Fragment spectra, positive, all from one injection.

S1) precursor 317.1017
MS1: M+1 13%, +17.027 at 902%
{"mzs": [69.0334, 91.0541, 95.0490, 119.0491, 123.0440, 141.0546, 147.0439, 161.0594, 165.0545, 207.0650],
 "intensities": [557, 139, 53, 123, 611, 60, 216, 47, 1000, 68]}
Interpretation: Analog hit: 3`,4,4`,5,7-Pentahydroxyflavan | Oc1cc(O)c2c(c1)OC(c1ccc(O)c(O)c1)CC2O | [M+H]+ | delta +26.0157 | +C2H2. Likely C17H16O6, observed as [M+H]+. Likely change: C2H2 more (two carbons and a double bond). The link is tentative. Retention time: 3.5 min. Energy setting: 60.
Assigned peaks: 69.0334 = C4H5O+; 91.0541 = C7H7+; 95.0490 = C6H7O+; 119.0491 = C8H7O+; 123.0440 = C7H7O2+; 147.0439 = C9H7O2+; 161.0594 = C10H9O2+; 165.0545 = C9H9O3+

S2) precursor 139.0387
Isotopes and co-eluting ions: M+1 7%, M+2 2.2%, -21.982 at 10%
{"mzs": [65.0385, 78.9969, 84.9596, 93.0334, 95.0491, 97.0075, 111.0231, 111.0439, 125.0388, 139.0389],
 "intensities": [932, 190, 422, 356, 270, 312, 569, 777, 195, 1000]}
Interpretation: The ion is C7H7O3+. (p = 1.00). Retention time: 3.6 min. Energy setting: 60.
Ranked candidates for C7H6O3 [M+H]+: O=c1ccc(O)cc(O)c1 (in silico) (0.09); 2-hydroxy-5-methylcyclohexa-2,5-diene-1,4-dione, CC1=CC(=O)C(O)=CC1=O (0.03); O=c1cc(O)cccc1O (in silico) (0.03); 2,4-Dihydroxybenzaldehyde, O=Cc1ccc(O)cc1O (0.03); other (0.82)
Assigned peaks: 65.0385 = C5H5+ (loss of C2H2O3); 93.0334 = C6H5O+ (loss of CH2O2); 95.0491 = C6H7O+ (loss of CO2); 111.0439 = C6H7O2+ (loss of CO); 139.0389 = C7H7O3+ precursor

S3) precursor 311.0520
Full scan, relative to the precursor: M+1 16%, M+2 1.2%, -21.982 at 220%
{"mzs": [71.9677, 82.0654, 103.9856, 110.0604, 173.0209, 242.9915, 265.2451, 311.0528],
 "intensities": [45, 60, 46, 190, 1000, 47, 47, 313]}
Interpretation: Ion C15H12NaO6+, likely [M+Na]+ of C15H12O6; structure open. Another ion of the same compound would help confirm this. (p = 0.92). Retention time: 3.5 min. Energy setting: 60.
Assigned peaks: 173.0209 = C8H6NaO3+; 311.0528 = C15H12NaO6+ precursor

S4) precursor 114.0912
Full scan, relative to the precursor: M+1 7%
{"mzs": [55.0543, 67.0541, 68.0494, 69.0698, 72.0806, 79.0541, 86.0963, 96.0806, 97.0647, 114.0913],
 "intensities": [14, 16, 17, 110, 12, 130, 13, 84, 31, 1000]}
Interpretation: The ion is C6H12NO+. (p = 1.00). Retention time: 3.4 min. Energy setting: 60.
Assigned peaks: 55.0543 = C4H7+ (loss of C2H5NO); 67.0541 = C5H7+ (loss of CH5NO); 68.0494 = C4H6N+ (loss of C2H6O); 69.0698 = C5H9+ (loss of CH3NO); 72.0806 = C4H10N+ (loss of C2H2O); 79.0541 = C6H7+ (loss of H2O + NH3); 86.0963 = C5H12N+ (loss of CO); 96.0806 = C6H10N+ (loss of H2O); 97.0647 = C6H9O+ (loss of NH3); 114.0913 = C6H12NO+ precursor

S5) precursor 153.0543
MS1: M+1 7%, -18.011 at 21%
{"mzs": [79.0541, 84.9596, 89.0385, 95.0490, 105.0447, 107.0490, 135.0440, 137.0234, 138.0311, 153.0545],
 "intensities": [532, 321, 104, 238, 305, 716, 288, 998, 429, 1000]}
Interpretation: Ion C8H9O3+, likely [M+H]+ of C8H8O3; structure open. (p = 0.84). Retention time: 3.5 min. Energy setting: 60.
Ranked candidates for C8H8O3 [M+H]+: 2',4'-dihydroxyacetophenone, CC(=O)c1ccc(O)cc1O (0.11); 2',3'-Dihydroxyacetophenone, CC(=O)c1cccc(O)c1O (0.11); 2,6-dihydroxyacetophenone, CC(=O)c1c(O)cccc1O (0.06); other (0.72)
Assigned peaks: 79.0541 = C6H7+ (loss of C2H2O3); 89.0385 = C7H5+ (loss of CH2O2 + H2O); 95.0490 = C6H7O+ (loss of C2H2O2); 107.0490 = C7H7O+ (loss of CH2O2); 135.0440 = C8H7O2+ (loss of H2O); 137.0234 = C7H5O3+ (loss of CH4); 138.0311 = C7H6O3+•; 153.0545 = C8H9O3+ precursor

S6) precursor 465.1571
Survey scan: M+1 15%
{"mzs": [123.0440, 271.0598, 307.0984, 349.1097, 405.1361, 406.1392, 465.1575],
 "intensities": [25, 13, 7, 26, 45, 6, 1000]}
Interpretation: The ion is C17H30NaO13+. (p = 0.93). Retention time: 3.5 min. Energy setting: 60.
Assigned peaks: 123.0440 = C7H7O2+; 349.1097 = C12H22NaO10+; 405.1361 = C15H26NaO11+ (loss of C2H4O2); 465.1575 = C17H30NaO13+ precursor

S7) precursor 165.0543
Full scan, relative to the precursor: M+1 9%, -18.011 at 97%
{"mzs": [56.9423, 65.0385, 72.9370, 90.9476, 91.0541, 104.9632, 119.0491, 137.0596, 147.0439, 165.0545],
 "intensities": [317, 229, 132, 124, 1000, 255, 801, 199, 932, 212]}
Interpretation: The ion is C9H9O3+. (p = 1.00). Retention time: 3.5 min. Energy setting: 60.
Assigned peaks: 65.0385 = C5H5+; 91.0541 = C7H7+ (loss of C2H2O3); 119.0491 = C8H7O+ (loss of CH2O2); 137.0596 = C8H9O2+ (loss of CO); 147.0439 = C9H7O2+ (loss of H2O); 165.0545 = C9H9O3+ precursor

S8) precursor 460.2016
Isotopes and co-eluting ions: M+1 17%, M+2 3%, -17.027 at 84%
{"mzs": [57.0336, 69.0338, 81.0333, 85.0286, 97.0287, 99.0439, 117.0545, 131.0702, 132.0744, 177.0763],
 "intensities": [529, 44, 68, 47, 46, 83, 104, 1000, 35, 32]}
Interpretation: Tentative composition C17H34NO13+. Another ion of the same compound would help confirm this. (p = 0.89). Retention time: 3.6 min. Energy setting: 60.
Assigned peaks: 57.0336 = C3H5O+; 69.0338 = C4H5O+; 81.0333 = C5H5O+; 85.0286 = C4H5O2+; 97.0287 = C5H5O2+; 99.0439 = C5H7O2+; 117.0545 = C5H9O3+; 131.0702 = C6H11O3+

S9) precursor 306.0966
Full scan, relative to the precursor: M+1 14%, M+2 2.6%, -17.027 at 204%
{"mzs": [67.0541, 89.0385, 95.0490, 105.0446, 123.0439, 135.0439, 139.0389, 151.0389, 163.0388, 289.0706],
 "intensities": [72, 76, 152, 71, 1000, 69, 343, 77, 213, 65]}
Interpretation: The ion is C15H16NO6+. (p = 1.00). Retention time: 3.5 min. Energy setting: 60.
Assigned peaks: 67.0541 = C5H7+; 89.0385 = C7H5+; 95.0490 = C6H7O+; 123.0439 = C7H7O2+; 135.0439 = C8H7O2+; 139.0389 = C7H7O3+; 151.0389 = C8H7O3+; 163.0388 = C9H7O3+; 289.0706 = C15H13O6+ (loss of NH3)

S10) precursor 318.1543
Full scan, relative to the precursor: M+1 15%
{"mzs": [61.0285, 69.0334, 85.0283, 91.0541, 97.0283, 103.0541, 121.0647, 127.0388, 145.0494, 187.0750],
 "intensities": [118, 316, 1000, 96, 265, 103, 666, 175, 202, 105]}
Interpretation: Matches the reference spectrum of Salidroside. Formula C14H20O7, ion [M+NH4]+, structure C1(OCCc2ccc(O)cc2)OC(CO)C(O)C(O)C1O. Ambiguous: 2-[4-(2-hydroxyethyl)phenoxy]-6-(hydroxymethyl)oxane-3,4,5-triol (OCCc1ccc(OC2OC(CO)C(O)C(O)C2O)cc1) fits too. Retention time: 3.6 min. Energy setting: 60.
Assigned peaks: 61.0285 = C2H5O2+; 69.0334 = C4H5O+; 85.0283 = C4H5O2+; 97.0283 = C5H5O2+; 121.0647 = C8H9O+; 127.0388 = C6H7O3+; 145.0494 = C6H9O4+; 187.0750 = C12H11O2+

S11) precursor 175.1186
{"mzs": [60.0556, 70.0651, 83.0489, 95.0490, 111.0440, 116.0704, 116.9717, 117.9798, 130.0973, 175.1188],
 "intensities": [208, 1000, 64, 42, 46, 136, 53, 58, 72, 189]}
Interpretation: Ion C6H15N4O2+, likely [M+H]+ of C6H14N4O2; structure open. (p = 0.94). Retention time: 3.5 min. Energy setting: 60.
Ranked candidates for C6H14N4O2 [M+H]+: Arginine, NC(N)=NCCCC(N)C(=O)O (0.33); other (0.67)
Assigned peaks: 70.0651 = C4H8N+; 116.0704 = C5H10NO2+ (loss of CH5N3); 130.0973 = C5H12N3O+ (loss of CH3NO); 175.1188 = C6H15N4O2+ precursor

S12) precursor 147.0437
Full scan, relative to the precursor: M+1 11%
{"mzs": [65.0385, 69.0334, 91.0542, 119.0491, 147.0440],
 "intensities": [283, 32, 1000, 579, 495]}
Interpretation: The ion is C9H7O2+. Possibly formed in the source. (p = 1.00). Retention time: 3.5 min. Energy setting: 60.
Assigned peaks: 65.0385 = C5H5+ (loss of C4H2O2); 91.0542 = C7H7+ (loss of C2O2); 119.0491 = C8H7O+ (loss of CO); 147.0440 = C9H7O2+ precursor

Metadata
Organism or sample type: Quercus ilex
MS platform: Thermo Q Exactive Orbitrap
Time: day 12
Treatment: control (watered, not inoculated)
Method: positive mode
Material: leaf
This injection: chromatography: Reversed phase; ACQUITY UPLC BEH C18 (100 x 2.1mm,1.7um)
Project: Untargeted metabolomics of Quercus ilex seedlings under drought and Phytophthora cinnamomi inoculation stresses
